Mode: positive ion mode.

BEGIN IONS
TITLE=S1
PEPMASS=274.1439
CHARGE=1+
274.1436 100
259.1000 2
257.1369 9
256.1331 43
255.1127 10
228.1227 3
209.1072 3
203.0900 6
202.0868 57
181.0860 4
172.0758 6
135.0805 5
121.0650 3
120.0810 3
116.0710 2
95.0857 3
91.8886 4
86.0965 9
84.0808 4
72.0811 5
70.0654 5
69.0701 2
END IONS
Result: Ion C16H20NO3+, likely [M+H]+ of C16H19NO3; structure open. Likely class: Quinolines and derivatives. Estimated probability 0.78. Elutes at 2.4 min.
Ranked candidates: Edulinine, COc1c(CC(O)C(C)(C)O)c(=O)n(C)c2ccccc12 as [M+H-H2O]+ 0.08 | Orijanone, COc1c(CC(=O)C(C)C)c(=O)n(C)c2ccccc12 as [M+H]+ 0.07 | COc1c2c(nc3c(C)cccc13)OC(C(C)(C)O)C2 as [M+H]+ (in silico) 0.04 | COc1c(CC2OC2(C)C)c(=O)n(C)c2ccccc12 as [M+H]+ 0.04 | other 0.77
Peak assignments: 69.0701 C5H9+ | 70.0654 C4H8N+ | 72.0811 C4H10N+ | 84.0808 C5H10N+ | 86.0965 C5H12N+ | 95.0857 C7H11+ | 116.0710 C5H10NO2+ | 120.0810 C8H10N+ | 121.0650 C8H9O+ | 135.0805 C9H11O+ | 172.0758 C11H10NO+ | 181.0860 C10H13O3+ (C6H7N lost) | 202.0868 C12H12NO2+ (C4H8O lost) | 256.1331 C16H18NO2+ (H2O lost) | 274.1436 C16H20NO3+ precursor

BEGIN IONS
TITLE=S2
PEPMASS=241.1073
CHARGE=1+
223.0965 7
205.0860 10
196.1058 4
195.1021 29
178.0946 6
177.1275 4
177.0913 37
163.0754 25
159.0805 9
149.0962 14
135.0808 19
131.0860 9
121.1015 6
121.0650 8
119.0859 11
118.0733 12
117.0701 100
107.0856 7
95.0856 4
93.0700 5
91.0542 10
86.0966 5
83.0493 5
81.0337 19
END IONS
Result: Ion C12H17O5+, likely [M+H]+ of C12H16O5; structure open. Estimated probability 0.94. Elutes at 2.5 min.
Peak assignments: 81.0337 C5H5O+ | 83.0493 C5H7O+ | 91.0542 C7H7+ | 93.0700 C7H9+ | 95.0856 C7H11+ | 107.0856 C8H11+ | 117.0701 C9H9+ | 119.0859 C9H11+ | 121.0650 C8H9O+ | 121.1015 C9H13+ | 131.0860 C10H11+ | 135.0808 C9H11O+ | 149.0962 C10H13O+ (C2H4O4 lost) | 159.0805 C11H11O+ (CH6O4 lost) | 163.0754 C10H11O2+ (C2H6O3 lost) | 177.0913 C11H13O2+ (CH2O2 + H2O lost) | 195.1021 C11H15O3+ (CH2O2 lost) | 205.0860 C12H13O3+ (2 H2O lost) | 223.0965 C12H15O4+ (H2O lost)

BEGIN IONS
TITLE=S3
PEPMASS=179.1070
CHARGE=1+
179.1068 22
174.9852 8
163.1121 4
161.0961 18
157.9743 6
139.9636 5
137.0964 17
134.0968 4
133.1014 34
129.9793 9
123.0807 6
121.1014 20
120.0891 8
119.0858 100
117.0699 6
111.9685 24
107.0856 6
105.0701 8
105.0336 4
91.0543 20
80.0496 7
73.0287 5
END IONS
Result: The ion is C11H15O2+. Estimated probability 1.00. Elutes at 2.7 min.
Peak assignments: 73.0287 C3H5O2+ | 91.0543 C7H7+ (C4H8O2 lost) | 105.0336 C7H5O+ (C4H10O lost) | 105.0701 C8H9+ (C3H6O2 lost) | 107.0856 C8H11+ (C3H4O2 lost) | 117.0699 C9H9+ (C2H6O2 lost) | 119.0858 C9H11+ (C2H4O2 lost) | 121.1014 C9H13+ (C2H2O2 lost) | 123.0807 C8H11O+ (C3H4O lost) | 133.1014 C10H13+ (CH2O2 lost) | 137.0964 C9H13O+ (C2H2O lost) | 161.0961 C11H13O+ (H2O lost) | 179.1068 C11H15O2+ precursor

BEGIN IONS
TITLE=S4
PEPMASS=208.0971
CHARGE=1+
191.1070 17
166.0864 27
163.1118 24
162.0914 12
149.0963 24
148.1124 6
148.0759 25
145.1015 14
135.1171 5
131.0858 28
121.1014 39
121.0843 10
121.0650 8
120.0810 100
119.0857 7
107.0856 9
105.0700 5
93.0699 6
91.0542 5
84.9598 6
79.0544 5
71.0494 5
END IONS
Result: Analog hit: Phe-C4:0 | CCCC(=O)NC(Cc1ccccc1)C(=O)O | [M+H]+ | delta -28.0313 | -C2H4. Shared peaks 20, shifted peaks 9. Ion C11H14NO3+, neutral C11H13NO3. The scaffold is a hypothesis. Elutes at 2.7 min.
Peak assignments: 71.0494 C4H7O+ | 79.0544 C6H7+ | 91.0542 C7H7+ | 93.0699 C7H9+ | 105.0700 C8H9+ | 107.0856 C8H11+ | 119.0857 C9H11+ (C2H3NO3 lost) | 120.0810 C8H10N+ (C3H4O3 lost) | 121.0650 C8H9O+ (C3H5NO2 lost) | 121.1014 C9H13+ (C2HNO3 lost) | 131.0858 C10H11+ (CH3NO3 lost) | 149.0963 C10H13O+ (CHNO2 lost) | 162.0914 C10H12NO+ (CH2O2 lost) | 166.0864 C9H12NO2+ (C2H2O lost)

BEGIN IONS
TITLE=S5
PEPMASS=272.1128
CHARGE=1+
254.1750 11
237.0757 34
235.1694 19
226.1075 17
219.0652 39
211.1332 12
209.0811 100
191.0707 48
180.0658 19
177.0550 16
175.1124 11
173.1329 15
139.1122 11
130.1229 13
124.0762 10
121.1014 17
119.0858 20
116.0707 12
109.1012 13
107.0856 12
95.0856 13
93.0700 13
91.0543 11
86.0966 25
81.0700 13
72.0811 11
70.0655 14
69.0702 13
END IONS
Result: The ion is C12H18NO6+. Estimated probability 0.98. Elutes at 2.7 min.
Peak assignments: 69.0702 C5H9+ | 81.0700 C6H9+ | 91.0543 C7H7+ | 93.0700 C7H9+ | 95.0856 C7H11+ | 107.0856 C8H11+ | 109.1012 C8H13+ | 119.0858 C9H11+ | 121.1014 C9H13+ | 139.1122 C9H15O+ | 177.0550 C10H9O3+ (C2H9NO3 lost) | 180.0658 C9H10NO3+ (C3H8O3 lost) | 191.0707 C11H11O3+ (CH7NO3 lost) | 209.0811 C11H13O4+ (CH5NO2 lost) | 219.0652 C12H11O4+ (2 H2O + NH3 lost) | 226.1075 C11H16NO4+ (CH2O2 lost) | 237.0757 C12H13O5+ (H2O + NH3 lost)

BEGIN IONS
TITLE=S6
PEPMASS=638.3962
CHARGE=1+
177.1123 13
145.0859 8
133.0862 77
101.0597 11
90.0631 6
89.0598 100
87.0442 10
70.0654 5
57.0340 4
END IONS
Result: Ion C27H60NO15+, likely [M+NH4]+ of C27H56O15; structure open. Likely class: Glycerolipids. Estimated probability 0.94. Elutes at 2.7 min.
Ranked candidates for C27H56O15 [M+NH4]+: OCCOCCOCCOCCOCCOCCOCCOCCOCCOCCOCCOCOCCOCCO 0.11 | OCCOCCOCCOCCOCCOCCOCC(O)COCCOCCOCCOCCOCCOCCO (in silico) 0.10 | other 0.79
Peak assignments: 57.0340 C3H5O+ | 87.0442 C4H7O2+ | 89.0598 C4H9O2+ | 101.0597 C5H9O2+ | 133.0862 C6H13O3+ | 145.0859 C7H13O3+ | 177.1123 C8H17O4+

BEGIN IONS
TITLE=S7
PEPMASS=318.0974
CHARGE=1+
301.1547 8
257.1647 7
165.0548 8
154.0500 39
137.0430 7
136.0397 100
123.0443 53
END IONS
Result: Ion C16H16NO6+, likely [M+H]+ of C16H15NO6; structure open. Likely class: Benzene and substituted derivatives. Estimated probability 1.00. Elutes at 2.9 min.
Peak assignments: 123.0443 C7H7O2+ | 136.0397 C7H6NO2+ | 154.0500 C7H8NO3+ | 165.0548 C9H9O3+

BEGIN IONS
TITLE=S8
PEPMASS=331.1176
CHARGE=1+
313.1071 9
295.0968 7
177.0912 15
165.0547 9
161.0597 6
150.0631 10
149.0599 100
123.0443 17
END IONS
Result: Ion C18H19O6+, likely [M+H]+ of C18H18O6; structure open. Likely class: Furanoid lignans. Estimated probability 0.95. Elutes at 2.9 min.
Ranked candidates for C18H18O6 [M+H]+: 3,4-bis[(3,4-dihydroxyphenyl)methyl]oxolan-2-one, O=C1OCC(Cc2ccc(O)c(O)c2)C1Cc1ccc(O)c(O)c1 0.13 | O=C1OCC(Cc2cc(O)cc(O)c2)C1Cc1cc(O)cc(O)c1 (in silico) 0.06 | other 0.81
Peak assignments: 123.0443 C7H7O2+ | 149.0599 C9H9O2+ | 161.0597 C10H9O2+ | 165.0547 C9H9O3+ | 177.0912 C11H13O2+ | 295.0968 C18H15O4+ (2 H2O lost) | 313.1071 C18H17O5+ (H2O lost)

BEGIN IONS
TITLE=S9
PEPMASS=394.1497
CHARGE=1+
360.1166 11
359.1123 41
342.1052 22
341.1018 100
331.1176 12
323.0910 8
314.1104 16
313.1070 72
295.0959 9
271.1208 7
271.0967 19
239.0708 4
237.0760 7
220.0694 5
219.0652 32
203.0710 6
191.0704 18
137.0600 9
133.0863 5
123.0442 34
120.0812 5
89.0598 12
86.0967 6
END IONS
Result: Ion C19H24NO8+, likely [M+NH4]+ of C19H20O8; structure open. Estimated probability 0.98. Elutes at 3.0 min.
Peak assignments: 89.0598 C4H9O2+ | 123.0442 C7H7O2+ | 133.0863 C6H13O3+ | 137.0600 C8H9O2+ | 191.0704 C11H11O3+ | 203.0710 C12H11O3+ | 219.0652 C12H11O4+ | 237.0760 C12H13O5+ | 271.0967 C16H15O4+ | 295.0959 C18H15O4+ (CH9NO4 lost) | 313.1070 C18H17O5+ (CH7NO3 lost) | 323.0910 C19H15O5+ (H9NO3 lost) | 331.1176 C18H19O6+ (CH5NO2 lost) | 341.1018 C19H17O6+ (2 H2O + NH3 lost) | 359.1123 C19H19O7+ (H2O + NH3 lost)

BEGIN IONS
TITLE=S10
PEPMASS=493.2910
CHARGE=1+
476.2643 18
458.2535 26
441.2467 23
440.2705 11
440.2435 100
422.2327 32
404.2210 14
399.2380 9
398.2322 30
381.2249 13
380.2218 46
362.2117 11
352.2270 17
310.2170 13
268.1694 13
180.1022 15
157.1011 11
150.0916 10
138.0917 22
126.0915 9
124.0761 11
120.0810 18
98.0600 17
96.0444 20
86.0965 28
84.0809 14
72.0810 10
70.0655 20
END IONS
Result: Ion C26H41N2O7+, likely [M+NH4]+ of C26H37NO7; structure open. Estimated probability 0.94. Elutes at 3.0 min.
Ranked candidates for C26H37NO7 [M+NH4]+: COC(=O)CN=CC12CCC(O)CC1(O)CCC1C2CCC2(C)C(C3=CC(=O)OC3)CCC12O 0.14 | other 0.86
Peak assignments: 70.0655 C4H8N+ | 72.0810 C4H10N+ | 84.0809 C5H10N+ | 86.0965 C5H12N+ | 96.0444 C5H6NO+ | 98.0600 C5H8NO+ | 120.0810 C8H10N+ | 124.0761 C7H10NO+ | 126.0915 C7H12NO+ | 138.0917 C8H12NO+ | 150.0916 C9H12NO+ | 157.1011 C12H13+ | 180.1022 C10H14NO2+ | 268.1694 C18H22NO+ | 310.2170 C21H28NO+ | 352.2270 C23H30NO2+ | 362.2117 C24H28NO2+ | 380.2218 C24H30NO3+ | 398.2322 C24H32NO4+ (C2H9NO3 lost) | 404.2210 C23H32O6+• | 422.2327 C26H32NO4+ (H9NO3 lost) | 440.2435 C26H34NO5+ (2 H2O + NH3 lost) | 458.2535 C26H36NO6+ (H2O + NH3 lost) | 476.2643 C26H38NO7+ (NH3 lost)

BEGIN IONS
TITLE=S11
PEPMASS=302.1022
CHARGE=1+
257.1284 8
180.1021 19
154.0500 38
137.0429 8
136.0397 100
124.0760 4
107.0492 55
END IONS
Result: Ion C16H16NO5+, likely [M+H]+ of C16H15NO5; structure open. Likely class: Benzene and substituted derivatives. Estimated probability 0.99. Elutes at 3.1 min.
Peak assignments: 107.0492 C7H7O+ | 124.0760 C7H10NO+ | 136.0397 C7H6NO2+ | 154.0500 C7H8NO3+

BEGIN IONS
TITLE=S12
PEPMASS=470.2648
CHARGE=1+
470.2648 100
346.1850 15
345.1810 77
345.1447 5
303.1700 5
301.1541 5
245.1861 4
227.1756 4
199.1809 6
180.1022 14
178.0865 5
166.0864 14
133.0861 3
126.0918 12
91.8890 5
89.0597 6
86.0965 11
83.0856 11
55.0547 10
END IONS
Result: The ion is C26H36N3O5+. Possibly formed in the source. Estimated probability 0.93. Elutes at 3.2 min.
Peak assignments: 55.0547 C4H7+ | 83.0856 C6H11+ | 86.0965 C5H12N+ | 126.0918 C7H12NO+ | 166.0864 C9H12NO2+ | 178.0865 C10H12NO2+ | 180.1022 C10H14NO2+ | 199.1809 C11H23N2O+ | 227.1756 C12H23N2O2+ | 245.1861 C12H25N2O3+ | 301.1541 C17H21N2O3+ | 303.1700 C17H23N2O3+ | 345.1447 C18H21N2O5+ | 345.1810 C19H25N2O4+ | 470.2648 C26H36N3O5+ precursor

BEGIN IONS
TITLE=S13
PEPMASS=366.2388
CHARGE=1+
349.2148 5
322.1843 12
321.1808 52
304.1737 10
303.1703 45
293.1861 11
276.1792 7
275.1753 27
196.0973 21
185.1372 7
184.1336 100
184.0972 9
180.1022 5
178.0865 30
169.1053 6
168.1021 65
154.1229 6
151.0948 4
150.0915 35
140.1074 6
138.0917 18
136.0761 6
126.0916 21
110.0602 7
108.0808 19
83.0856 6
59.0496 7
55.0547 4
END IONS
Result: Ion C19H32N3O4+; neutral C19H31N3O4, RDBE 6; structure open. Elutes at 3.3 min.
Peak assignments: 55.0547 C4H7+ | 59.0496 C3H7O+ | 83.0856 C6H11+ | 108.0808 C7H10N+ | 110.0602 C6H8NO+ | 126.0916 C7H12NO+ | 136.0761 C8H10NO+ | 138.0917 C8H12NO+ | 140.1074 C8H14NO+ | 150.0915 C9H12NO+ | 154.1229 C9H16NO+ | 168.1021 C9H14NO2+ | 178.0865 C10H12NO2+ | 180.1022 C10H14NO2+ | 184.0972 C9H14NO3+ | 184.1336 C10H18NO2+ | 196.0973 C10H14NO3+ | 275.1753 C16H23N2O2+ (C3H9NO2 lost) | 293.1861 C16H25N2O3+ (C3H7NO lost) | 303.1703 C17H23N2O3+ (C2H9NO lost) | 321.1808 C17H25N2O4+ (C2H7N lost)

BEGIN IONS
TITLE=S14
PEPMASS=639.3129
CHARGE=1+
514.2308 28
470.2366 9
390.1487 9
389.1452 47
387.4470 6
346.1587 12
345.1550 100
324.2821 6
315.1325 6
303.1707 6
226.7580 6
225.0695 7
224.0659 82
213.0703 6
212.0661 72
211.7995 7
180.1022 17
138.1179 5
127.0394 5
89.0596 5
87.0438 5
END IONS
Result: Unknown. Elutes at 3.4 min.

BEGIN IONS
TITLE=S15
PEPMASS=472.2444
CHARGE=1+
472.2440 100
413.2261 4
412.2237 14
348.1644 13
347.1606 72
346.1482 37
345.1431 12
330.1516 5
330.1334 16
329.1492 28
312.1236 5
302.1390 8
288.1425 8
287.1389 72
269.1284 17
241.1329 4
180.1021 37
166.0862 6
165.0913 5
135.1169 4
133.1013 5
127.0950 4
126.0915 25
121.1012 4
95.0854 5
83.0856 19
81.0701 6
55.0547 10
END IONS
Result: Ion C25H34N3O6+, likely [M+H]+ of C25H33N3O6; structure open. Likely class: Tetrapyrroles and derivatives. Estimated probability 0.90. Elutes at 3.6 min.
Peak assignments: 55.0547 C4H7+ | 81.0701 C6H9+ | 83.0856 C6H11+ | 95.0854 C7H11+ | 121.1012 C9H13+ | 126.0915 C7H12NO+ | 133.1013 C10H13+ | 135.1169 C10H15+ | 165.0913 C10H13O2+ | 166.0862 C9H12NO2+ | 180.1021 C10H14NO2+ | 241.1329 C15H17N2O+ | 269.1284 C16H17N2O2+ | 287.1389 C16H19N2O3+ | 302.1390 C17H20NO4+ | 312.1236 C18H18NO4+ | 329.1492 C18H21N2O4+ | 330.1334 C18H20NO5+ | 347.1606 C18H23N2O5+ | 412.2237 C23H30N3O4+ (C2H4O2 lost) | 472.2440 C25H34N3O6+ precursor

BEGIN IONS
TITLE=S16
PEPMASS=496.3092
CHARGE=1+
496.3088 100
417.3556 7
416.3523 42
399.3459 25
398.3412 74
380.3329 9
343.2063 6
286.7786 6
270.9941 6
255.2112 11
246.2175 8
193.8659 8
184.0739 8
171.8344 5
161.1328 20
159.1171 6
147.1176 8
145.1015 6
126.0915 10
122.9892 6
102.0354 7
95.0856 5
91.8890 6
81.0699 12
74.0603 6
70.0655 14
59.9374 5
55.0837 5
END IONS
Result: Ion C27H46NO5S+, likely [M+H]+ of C27H45NO5S; structure open. Likely class: Steroids and steroid derivatives. Estimated probability 0.94. Elutes at 3.6 min.
Ranked candidates for C27H45NO5S [M+H]+: CC1CCC2(NC1)OC1CC3C4CCC5CC(OS(=O)(=O)O)CCC5(C)C4CCC3(C)C1C2C (in silico) 0.19 | other 0.81
Peak assignments: 70.0655 C4H8N+ | 74.0603 C3H8NO+ | 81.0699 C6H9+ | 95.0856 C7H11+ | 126.0915 C7H12NO+ | 145.1015 C11H13+ | 147.1176 C11H15+ | 159.1171 C12H15+ | 161.1328 C12H17+ | 184.0739 C9H12O4+• | 255.2112 C19H27+ | 398.3412 C27H44NO+ (H2O4S lost) | 416.3523 C27H46NO2+ (SO3 lost) | 496.3088 C27H46NO5S+ precursor

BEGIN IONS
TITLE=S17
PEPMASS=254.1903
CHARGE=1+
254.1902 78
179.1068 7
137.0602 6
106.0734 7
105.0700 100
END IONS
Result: The ion is C18H24N+. Estimated probability 0.97. Elutes at 3.6 min.
Peak assignments: 105.0700 C8H9+ | 254.1902 C18H24N+ precursor

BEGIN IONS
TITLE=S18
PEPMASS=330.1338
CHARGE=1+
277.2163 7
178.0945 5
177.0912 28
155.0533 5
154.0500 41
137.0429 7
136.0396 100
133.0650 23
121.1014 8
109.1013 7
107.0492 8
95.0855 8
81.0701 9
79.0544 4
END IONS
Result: Ion C18H20NO5+, likely [M+H]+ of C18H19NO5; structure open. Likely class: Benzene and substituted derivatives. Estimated probability 0.97. Elutes at 3.7 min.
Peak assignments: 79.0544 C6H7+ | 81.0701 C6H9+ | 95.0855 C7H11+ | 107.0492 C7H7O+ | 109.1013 C8H13+ | 121.1014 C9H13+ | 133.0650 C9H9O+ | 136.0396 C7H6NO2+ | 154.0500 C7H8NO3+ | 177.0912 C11H13O2+

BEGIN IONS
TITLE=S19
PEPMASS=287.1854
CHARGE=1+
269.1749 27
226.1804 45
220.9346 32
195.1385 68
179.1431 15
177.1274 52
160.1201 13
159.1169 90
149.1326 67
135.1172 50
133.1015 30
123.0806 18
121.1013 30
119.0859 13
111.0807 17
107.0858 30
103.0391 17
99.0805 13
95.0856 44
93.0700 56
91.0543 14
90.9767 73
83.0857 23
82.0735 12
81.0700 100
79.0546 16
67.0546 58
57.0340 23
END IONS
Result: The ion is C15H27O5+. Estimated probability 0.97. Elutes at 3.8 min.
Peak assignments: 57.0340 C3H5O+ | 67.0546 C5H7+ | 79.0546 C6H7+ | 81.0700 C6H9+ | 83.0857 C6H11+ | 91.0543 C7H7+ | 93.0700 C7H9+ | 95.0856 C7H11+ | 99.0805 C6H11O+ | 103.0391 C4H7O3+ | 107.0858 C8H11+ | 111.0807 C7H11O+ | 119.0859 C9H11+ | 121.1013 C9H13+ | 123.0806 C8H11O+ | 133.1015 C10H13+ | 135.1172 C10H15+ | 149.1326 C11H17+ | 159.1169 C12H15+ | 177.1274 C12H17O+ | 179.1431 C12H19O+ | 195.1385 C12H19O2+ (C3H8O3 lost) | 269.1749 C15H25O4+ (H2O lost)

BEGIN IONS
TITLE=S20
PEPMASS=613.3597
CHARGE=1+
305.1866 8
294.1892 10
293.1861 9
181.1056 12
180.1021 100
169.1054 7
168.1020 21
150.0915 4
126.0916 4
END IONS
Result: The ion is C33H49N4O7+. Likely class: Tetrapyrroles and derivatives. Estimated probability 0.92. Elutes at 3.9 min.
Peak assignments: 126.0916 C7H12NO+ | 150.0915 C9H12NO+ | 168.1020 C9H14NO2+ | 180.1021 C10H14NO2+ | 293.1861 C16H25N2O3+ | 305.1866 C17H25N2O3+

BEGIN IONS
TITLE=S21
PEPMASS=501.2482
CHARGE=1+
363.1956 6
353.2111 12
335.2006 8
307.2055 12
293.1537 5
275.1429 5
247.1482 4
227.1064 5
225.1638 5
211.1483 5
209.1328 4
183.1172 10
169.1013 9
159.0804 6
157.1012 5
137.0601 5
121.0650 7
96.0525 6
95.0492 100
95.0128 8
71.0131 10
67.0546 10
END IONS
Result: The ion is C28H37O8+. Estimated probability 0.93. Elutes at 3.9 min.
Peak assignments: 67.0546 C5H7+ | 71.0131 C3H3O2+ | 95.0128 C5H3O2+ | 95.0492 C6H7O+ | 121.0650 C8H9O+ | 137.0601 C8H9O2+ | 157.1012 C12H13+ | 159.0804 C11H11O+ | 169.1013 C13H13+ | 183.1172 C14H15+ | 209.1328 C16H17+ | 211.1483 C16H19+ | 225.1638 C17H21+ | 227.1064 C15H15O2+ | 247.1482 C19H19+ | 275.1429 C20H19O+ | 293.1537 C20H21O2+ | 307.2055 C22H27O+ | 335.2006 C23H27O2+ | 353.2111 C23H29O3+ | 363.1956 C24H27O3+

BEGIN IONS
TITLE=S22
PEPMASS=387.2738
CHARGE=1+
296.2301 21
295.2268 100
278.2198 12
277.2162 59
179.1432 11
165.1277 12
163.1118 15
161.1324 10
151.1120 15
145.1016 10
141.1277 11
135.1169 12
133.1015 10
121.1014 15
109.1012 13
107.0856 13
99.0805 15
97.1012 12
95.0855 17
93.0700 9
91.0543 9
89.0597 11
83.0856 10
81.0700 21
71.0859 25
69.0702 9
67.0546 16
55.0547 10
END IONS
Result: Ion C21H39O6+, likely [M+H]+ of C21H38O6; structure open. Estimated probability 0.94. Elutes at 4.0 min.
Peak assignments: 55.0547 C4H7+ | 67.0546 C5H7+ | 69.0702 C5H9+ | 71.0859 C5H11+ | 81.0700 C6H9+ | 83.0856 C6H11+ | 91.0543 C7H7+ | 93.0700 C7H9+ | 95.0855 C7H11+ | 97.1012 C7H13+ | 99.0805 C6H11O+ | 107.0856 C8H11+ | 109.1012 C8H13+ | 121.1014 C9H13+ | 133.1015 C10H13+ | 135.1169 C10H15+ | 141.1277 C9H17O+ | 145.1016 C11H13+ | 151.1120 C10H15O+ | 161.1324 C12H17+ | 163.1118 C11H15O+ | 165.1277 C11H17O+ | 179.1432 C12H19O+ | 277.2162 C18H29O2+ | 295.2268 C18H31O3+ (C3H8O3 lost)
